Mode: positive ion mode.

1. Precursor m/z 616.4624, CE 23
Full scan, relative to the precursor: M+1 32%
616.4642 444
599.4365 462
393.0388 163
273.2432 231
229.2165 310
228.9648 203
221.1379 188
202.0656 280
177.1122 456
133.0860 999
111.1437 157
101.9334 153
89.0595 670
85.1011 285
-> C30H66NO11+; most likely C30H62O11 as [M+NH4]+. No structure assigned. Likely class: Organooxygen compounds. (p = 0.94). RT 26.6 min.
Annotated peaks: 616.4642 C30H66NO11+ (precursor) | 599.4365 C30H63O11+ (loss of NH3) | 273.2432 C16H33O3+ | 229.2165 C14H29O2+ | 221.1379 C10H21O5+ | 177.1122 C8H17O4+ | 133.0860 C6H13O3+ | 89.0595 C4H9O2+ | 85.1011 C6H13+
Possible structures for C30H62O11 [M+NH4]+ (probability): CCCCCCCCCCOCCOCCOCCOCCOCCOCCOCCOCCOCCOCCO, p=51% | other, p=49%

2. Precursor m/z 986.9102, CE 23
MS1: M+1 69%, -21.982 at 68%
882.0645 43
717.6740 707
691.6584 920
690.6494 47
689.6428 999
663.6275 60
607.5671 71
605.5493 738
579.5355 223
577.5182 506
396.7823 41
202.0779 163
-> Best ion formula, uncertain: C63H120NO6+. RT 14.2 min.
Annotated peaks: 717.6740 C47H89O4+ | 691.6584 C45H87O4+ | 689.6428 C45H85O4+ | 663.6275 C43H83O4+ | 607.5671 C39H75O4+ | 605.5493 C39H73O4+ | 579.5355 C37H71O4+ | 577.5182 C37H69O4+ | 202.0779 C16H10+•

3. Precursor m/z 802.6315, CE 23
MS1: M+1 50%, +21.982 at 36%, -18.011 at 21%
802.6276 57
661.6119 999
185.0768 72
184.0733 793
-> Ion formula C45H89NO8P+; adduct and structure open. Likely class: Glycerophospholipids. (p = 0.99). RT 8.8 min.
Annotated peaks: 802.6276 C45H89NO8P+ (precursor) | 661.6119 C43H81O4+ | 184.0733 C5H15NO4P+

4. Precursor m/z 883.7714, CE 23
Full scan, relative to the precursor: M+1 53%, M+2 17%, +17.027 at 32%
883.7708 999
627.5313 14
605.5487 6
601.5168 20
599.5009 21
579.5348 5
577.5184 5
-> C55H104NaO6+; most likely C55H104O6 as [M+Na]+. No structure assigned. Likely class: Glycerolipids. (p = 0.98). RT 12.6 min.
Annotated peaks: 883.7708 C55H104NaO6+ (precursor) | 627.5313 C39H72NaO4+ | 601.5168 C37H70NaO4+ | 599.5009 C37H68NaO4+ | 579.5348 C37H71O4+ | 577.5184 C37H69O4+

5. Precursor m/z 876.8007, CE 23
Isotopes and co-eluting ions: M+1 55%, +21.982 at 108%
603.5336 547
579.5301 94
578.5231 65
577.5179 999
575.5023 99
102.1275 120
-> Ion formula C55H106NO6+; adduct and structure open. Likely class: Glycerolipids. (p = 1.00). RT 13.5 min.
Annotated peaks: 603.5336 C39H71O4+ | 577.5179 C37H69O4+ | 575.5023 C37H67O4+

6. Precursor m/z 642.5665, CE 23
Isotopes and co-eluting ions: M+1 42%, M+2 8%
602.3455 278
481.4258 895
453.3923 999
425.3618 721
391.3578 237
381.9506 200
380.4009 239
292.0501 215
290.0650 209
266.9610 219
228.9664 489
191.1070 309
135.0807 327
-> C38H76NO6+; most likely C38H72O6 as [M+NH4]+. No structure assigned. Likely class: Glycerolipids. (p = 1.00). RT 10.6 min.
Annotated peaks: 481.4258 C30H57O4+ | 453.3923 C28H53O4+ | 425.3618 C26H49O4+ | 191.1070 C12H15O2+ | 135.0807 C9H11O+

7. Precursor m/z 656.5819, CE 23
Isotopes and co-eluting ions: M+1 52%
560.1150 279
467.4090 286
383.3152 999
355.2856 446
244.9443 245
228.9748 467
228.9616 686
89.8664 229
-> Level 3: TG 36:0 | C39H74O6 | [M+NH4]+. Sum composition; the individual chains are not resolved. RT 9.4 min.
Annotated peaks: 467.4090 C29H55O4+ | 383.3152 C23H43O4+

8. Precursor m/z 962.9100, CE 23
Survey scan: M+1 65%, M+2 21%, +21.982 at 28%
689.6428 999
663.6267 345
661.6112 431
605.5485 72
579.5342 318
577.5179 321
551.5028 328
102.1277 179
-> Ion formula C61H120NO6+; adduct and structure open. Likely class: Glycerolipids. (p = 1.00). RT 13.8 min.
Annotated peaks: 689.6428 C45H85O4+ | 663.6267 C43H83O4+ | 661.6112 C43H81O4+ | 605.5485 C39H73O4+ | 579.5342 C37H71O4+ | 577.5179 C37H69O4+ | 551.5028 C35H67O4+

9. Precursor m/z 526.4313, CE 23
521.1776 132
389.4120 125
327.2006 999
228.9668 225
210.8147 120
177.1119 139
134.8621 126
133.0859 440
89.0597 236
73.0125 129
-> C27H60NO8+; most likely C27H56O8 as [M+NH4]+. No structure assigned. Likely class: Organooxygen compounds. (p = 0.92). RT 26.7 min.
Annotated peaks: 327.2006 C14H31O8+
Possible structures for C27H56O8 [M+NH4]+ (probability): CCCCCCCCCCCC(C)OCCOCCOCCOCCOCCOCCOCCO (in silico), p=7% | CCCCCCCCCCCCCOCCOCCOCCOCCOCCOCCOCCO, p=7% | other, p=86%

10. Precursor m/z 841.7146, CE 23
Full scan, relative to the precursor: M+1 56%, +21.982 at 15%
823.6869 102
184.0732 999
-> Fragments are those of a sphingomyelin. Mass fits SM 44:2;O2, C49H97N2O6P, as [M+H]+. RT 8.8 min.
Annotated peaks: 184.0732 C5H15NO4P+

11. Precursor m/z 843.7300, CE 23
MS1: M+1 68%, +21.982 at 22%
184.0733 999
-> C49H100N2O6P+; most likely C49H99N2O6P as [M+H]+. No structure assigned. Likely class: Sphingolipids. (p = 1.00). RT 9.4 min.
Annotated peaks: 184.0733 C5H15NO4P+

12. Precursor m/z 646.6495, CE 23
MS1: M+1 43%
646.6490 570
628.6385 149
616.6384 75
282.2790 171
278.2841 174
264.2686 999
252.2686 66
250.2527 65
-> Level 3: Cer 18:1;O2/25:0 | C43H85NO3 | [M+H-H2O]+. Double-bond positions are not determined. RT 9.5 min.
Annotated peaks: 646.6490 C43H84NO2+ (precursor) | 628.6385 C43H82NO+ (loss of H2O) | 616.6384 C42H82NO+ (loss of CH2O) | 282.2790 C18H36NO+ | 278.2841 C19H36N+ | 264.2686 C18H34N+ | 252.2686 C17H34N+ | 250.2527 C17H32N+

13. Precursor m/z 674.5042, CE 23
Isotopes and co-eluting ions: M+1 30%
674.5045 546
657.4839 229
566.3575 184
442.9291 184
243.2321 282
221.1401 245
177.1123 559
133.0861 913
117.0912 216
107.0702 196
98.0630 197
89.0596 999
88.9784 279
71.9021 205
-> Ion formula C33H72NO12+; adduct and structure open. Likely class: Organooxygen compounds. (p = 0.98). RT 26.6 min.
Annotated peaks: 674.5045 C33H72NO12+ (precursor) | 243.2321 C15H31O2+ | 221.1401 C13H19NO2+• | 177.1123 C8H17O4+ | 133.0861 C6H13O3+ | 117.0912 C6H13O2+ | 107.0702 C4H11O3+ | 89.0596 C4H9O2+

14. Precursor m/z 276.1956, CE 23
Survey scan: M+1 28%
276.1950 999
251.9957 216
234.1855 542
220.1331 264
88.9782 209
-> Ion formula C17H26NO2+; adduct and structure open. (p = 0.97). RT 26.5 min.
Annotated peaks: 276.1950 C17H26NO2+ (precursor) | 234.1855 C15H24NO+ (loss of C2H2O) | 220.1331 C13H18NO2+ (loss of C4H8)

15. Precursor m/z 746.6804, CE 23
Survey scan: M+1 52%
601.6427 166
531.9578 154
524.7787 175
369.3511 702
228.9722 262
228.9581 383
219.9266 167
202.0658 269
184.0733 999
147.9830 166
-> CE 24:4, C51H84O2, [M+NH4]+; cholesteryl ester by its class-specific fragments. Double-bond position and branching are not determined. RT 12.7 min.
Annotated peaks: 369.3511 C27H45+

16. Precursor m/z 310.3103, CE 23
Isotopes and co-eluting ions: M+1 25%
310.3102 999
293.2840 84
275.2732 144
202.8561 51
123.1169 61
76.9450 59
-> Ion formula C20H40NO+; adduct and structure open. (p = 0.98). RT 27.2 min.
Annotated peaks: 310.3102 C20H40NO+ (precursor) | 293.2840 C20H37O+ (loss of NH3) | 275.2732 C20H35+ (loss of H2O + NH3) | 123.1169 C9H15+

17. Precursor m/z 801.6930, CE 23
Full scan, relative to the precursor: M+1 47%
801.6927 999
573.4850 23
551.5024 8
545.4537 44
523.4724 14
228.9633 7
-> C49H94NaO6+; most likely C49H94O6 as [M+Na]+. No structure assigned. Likely class: Glycerolipids. (p = 0.99). RT 11.7 min.
Annotated peaks: 801.6927 C49H94NaO6+ (precursor) | 573.4850 C35H66NaO4+ | 551.5024 C35H67O4+ | 545.4537 C33H62NaO4+ | 523.4724 C33H63O4+

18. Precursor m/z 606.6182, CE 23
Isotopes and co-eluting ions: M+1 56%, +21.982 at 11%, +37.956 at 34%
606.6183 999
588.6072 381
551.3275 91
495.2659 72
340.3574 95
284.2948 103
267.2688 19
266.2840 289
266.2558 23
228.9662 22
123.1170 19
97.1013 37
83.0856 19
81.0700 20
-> Ion formula C40H80NO2+; adduct and structure open. Likely class: Sphingolipids. (p = 1.00). RT 9.0 min.
Annotated peaks: 606.6183 C40H80NO2+ (precursor) | 588.6072 C40H78NO+ (loss of H2O) | 340.3574 C22H46NO+ | 284.2948 C18H38NO+ | 267.2688 C18H35O+ | 266.2840 C18H36N+ | 123.1170 C9H15+ | 97.1013 C7H13+ | 83.0856 C6H11+ | 81.0700 C6H9+

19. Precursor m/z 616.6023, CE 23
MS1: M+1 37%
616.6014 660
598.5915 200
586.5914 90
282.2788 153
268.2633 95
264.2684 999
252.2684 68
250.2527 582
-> Level 3: Cer 41:2;O2 | C41H79NO3 | [M+H-H2O]+. RT 8.7 min.
Annotated peaks: 616.6014 C41H78NO2+ (precursor) | 598.5915 C41H76NO+ (loss of H2O) | 586.5914 C40H76NO+ (loss of CH2O) | 282.2788 C18H36NO+ | 268.2633 C17H34NO+ | 264.2684 C18H34N+ | 252.2684 C17H34N+ | 250.2527 C17H32N+

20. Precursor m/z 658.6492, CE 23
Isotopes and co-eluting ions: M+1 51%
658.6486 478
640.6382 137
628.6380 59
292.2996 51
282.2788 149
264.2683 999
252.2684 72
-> Ion formula C44H84NO2+; adduct and structure open. Likely class: Sphingolipids. (p = 1.00). RT 9.3 min.
Annotated peaks: 658.6486 C44H84NO2+ (precursor) | 640.6382 C44H82NO+ (loss of H2O) | 628.6380 C43H82NO+ (loss of CH2O) | 292.2996 C20H38N+ | 282.2788 C18H36NO+ | 264.2683 C18H34N+ | 252.2684 C17H34N+

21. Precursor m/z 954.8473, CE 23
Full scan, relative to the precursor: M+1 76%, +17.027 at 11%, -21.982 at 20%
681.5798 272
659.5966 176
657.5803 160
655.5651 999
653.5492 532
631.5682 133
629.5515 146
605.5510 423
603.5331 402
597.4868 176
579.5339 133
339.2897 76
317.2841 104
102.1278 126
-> Ion formula C61H112NO6+; adduct and structure open. Likely class: Glycerolipids. (p = 0.99). RT 12.7 min.
Annotated peaks: 681.5798 C45H77O4+ | 659.5966 C43H79O4+ | 657.5803 C43H77O4+ | 655.5651 C43H75O4+ | 653.5492 C43H73O4+ | 629.5515 C41H73O4+ | 605.5510 C39H73O4+ | 603.5331 C39H71O4+ | 597.4868 C39H65O4+ | 579.5339 C37H71O4+ | 339.2897 C21H39O3+ | 317.2841 C22H37O+

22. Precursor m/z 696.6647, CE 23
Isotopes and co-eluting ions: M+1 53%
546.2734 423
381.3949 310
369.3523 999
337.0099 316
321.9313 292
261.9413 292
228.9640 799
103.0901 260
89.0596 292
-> CE 20:1, C47H82O2, [M+NH4]+; cholesteryl ester by its class-specific fragments. RT 12.8 min.
Annotated peaks: 369.3523 C27H45+

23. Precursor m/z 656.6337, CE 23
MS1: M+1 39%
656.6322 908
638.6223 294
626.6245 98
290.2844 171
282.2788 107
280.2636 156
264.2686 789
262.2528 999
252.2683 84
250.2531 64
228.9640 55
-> Lipid: Cer 44:3;O2 (C44H83NO3, [M+H-H2O]+). RT 9.0 min.
Annotated peaks: 656.6322 C44H82NO2+ (precursor) | 638.6223 C44H80NO+ (loss of H2O) | 626.6245 C43H80NO+ (loss of CH2O) | 290.2844 C20H36N+ | 282.2788 C18H36NO+ | 280.2636 C18H34NO+ | 264.2686 C18H34N+ | 262.2528 C18H32N+ | 252.2683 C17H34N+ | 250.2531 C17H32N+

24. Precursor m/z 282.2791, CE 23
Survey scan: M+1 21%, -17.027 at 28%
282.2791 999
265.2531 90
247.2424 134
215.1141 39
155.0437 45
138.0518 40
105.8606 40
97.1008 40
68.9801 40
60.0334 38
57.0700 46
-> Ion formula C18H36NO+; adduct and structure open. (p = 0.97). RT 26.9 min.
Annotated peaks: 282.2791 C18H36NO+ (precursor) | 265.2531 C18H33O+ (loss of NH3) | 247.2424 C18H31+ (loss of H2O + NH3) | 97.1008 C7H13+ | 57.0700 C4H9+

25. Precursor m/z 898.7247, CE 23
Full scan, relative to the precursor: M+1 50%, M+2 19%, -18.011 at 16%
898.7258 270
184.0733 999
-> C52H101NO8P+; most likely C52H100NO8P as [M+H]+. No structure assigned. Likely class: Glycerophospholipids. (p = 0.97). RT 9.8 min.
Annotated peaks: 898.7258 C52H101NO8P+ (precursor) | 184.0733 C5H15NO4P+

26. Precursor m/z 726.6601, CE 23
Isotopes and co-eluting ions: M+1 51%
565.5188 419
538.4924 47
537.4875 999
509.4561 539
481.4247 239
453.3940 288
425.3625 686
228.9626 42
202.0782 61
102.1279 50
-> Best ion formula, uncertain: C44H88NO6+. RT 10.3 min.
Annotated peaks: 565.5188 C36H69O4+ | 537.4875 C34H65O4+ | 509.4561 C32H61O4+ | 481.4247 C30H57O4+ | 453.3940 C28H53O4+ | 425.3625 C26H49O4+

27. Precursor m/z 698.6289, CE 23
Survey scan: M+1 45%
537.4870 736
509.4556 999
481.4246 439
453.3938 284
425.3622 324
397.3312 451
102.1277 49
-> C42H84NO6+; most likely C42H80O6 as [M+NH4]+. No structure assigned. Likely class: Glycerolipids. (p = 0.99). RT 9.6 min.
Annotated peaks: 537.4870 C34H65O4+ | 509.4556 C32H61O4+ | 481.4246 C30H57O4+ | 453.3938 C28H53O4+ | 425.3622 C26H49O4+ | 397.3312 C24H45O4+

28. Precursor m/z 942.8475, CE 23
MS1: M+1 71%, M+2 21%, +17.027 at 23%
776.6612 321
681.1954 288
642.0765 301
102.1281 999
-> Ion formula C60H112NO6+; adduct and structure open. Likely class: Glycerolipids. (p = 0.93). RT 11.6 min.

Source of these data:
Source: Homo sapiens
Instrument: Thermo Orbitrap Exploris 240
Preparation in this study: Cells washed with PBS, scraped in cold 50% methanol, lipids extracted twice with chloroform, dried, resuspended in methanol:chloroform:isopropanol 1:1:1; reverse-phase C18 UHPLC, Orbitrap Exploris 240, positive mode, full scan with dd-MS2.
Time: 72 hours post infection
Strain: HFF-hTERT fibroblasts
Material: cultured fibroblast cells
Treatment: mock infection
Project: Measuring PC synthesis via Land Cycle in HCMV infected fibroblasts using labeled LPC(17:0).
